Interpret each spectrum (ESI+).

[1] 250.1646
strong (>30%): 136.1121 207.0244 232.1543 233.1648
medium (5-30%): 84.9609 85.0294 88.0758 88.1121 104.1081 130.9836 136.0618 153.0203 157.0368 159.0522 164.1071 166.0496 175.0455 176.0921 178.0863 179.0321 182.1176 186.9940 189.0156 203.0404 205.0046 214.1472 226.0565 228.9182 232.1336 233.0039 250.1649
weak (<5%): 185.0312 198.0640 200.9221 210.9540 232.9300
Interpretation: Likely formula C11H23NO5 ([M+H]+, ion C11H24NO5+). Estimated probability 0.92. tR 0.6 min.
Peaks: 85.0294: C4H5O2+; 88.0758: C4H10NO+; 88.1121: C5H14N+; 136.1121: C9H14N+; 164.1071: C10H14NO+ loss of CH10O4; 176.0921: C7H14NO4+ loss of C4H10O; 182.1176: C10H16NO2+ loss of CH8O3; 232.1543: C11H22NO4+ loss of H2O; 250.1649: precursor

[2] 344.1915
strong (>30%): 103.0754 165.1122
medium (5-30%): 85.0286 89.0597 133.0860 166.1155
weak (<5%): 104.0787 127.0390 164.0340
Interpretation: Likely formula C13H26O9 ([M+NH4]+, ion C13H30NO9+). Class: Organooxygen compounds. Estimated probability 1.00. tR 0.6 min.
Chance of each structure for C13H26O9 [M+NH4]+: COCCOCCOCCOC1OC(CO)C(O)C(O)C1O (in silico), p=20%; none of these, p=80%
Peaks: 85.0286: C4H5O2+; 89.0597: C4H9O2+; 103.0754: C5H11O2+; 133.0860: C6H13O3+; 164.0340: C8H6NO3+; 165.1122: C7H17O4+

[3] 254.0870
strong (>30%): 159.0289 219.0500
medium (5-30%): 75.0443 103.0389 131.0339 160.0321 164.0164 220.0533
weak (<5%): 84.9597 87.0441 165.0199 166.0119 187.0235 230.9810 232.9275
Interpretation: Likely formula C8H12O8 ([M+NH4]+, ion C8H16NO8+). Estimated probability 0.97. tR 0.6 min.
Chance of each structure for C8H12O8 [M+NH4]+: COC(=O)C(O)C(O)(C(=O)OC)C(=O)OC (in silico), p=13%; COC(=O)C(O)C(O)(CC(=O)O)C(=O)OC, p=9%; none of these, p=78%
Peaks: 75.0443: C3H7O2+; 103.0389: C4H7O3+; 131.0339: C5H7O4+; 159.0289: C6H7O5+ loss of C2H9NO3; 187.0235: C7H7O6+ loss of CH9NO2; 219.0500: C8H11O7+ loss of H2O + NH3

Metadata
Source: Zea mays
Mass spectrometer: Q-Exactive
Preparation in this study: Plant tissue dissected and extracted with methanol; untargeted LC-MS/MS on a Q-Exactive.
Material: corn plant tissue
Extract: methanol
Treatment: untreated control
Dataset: Corn-Bacillus Interaction V
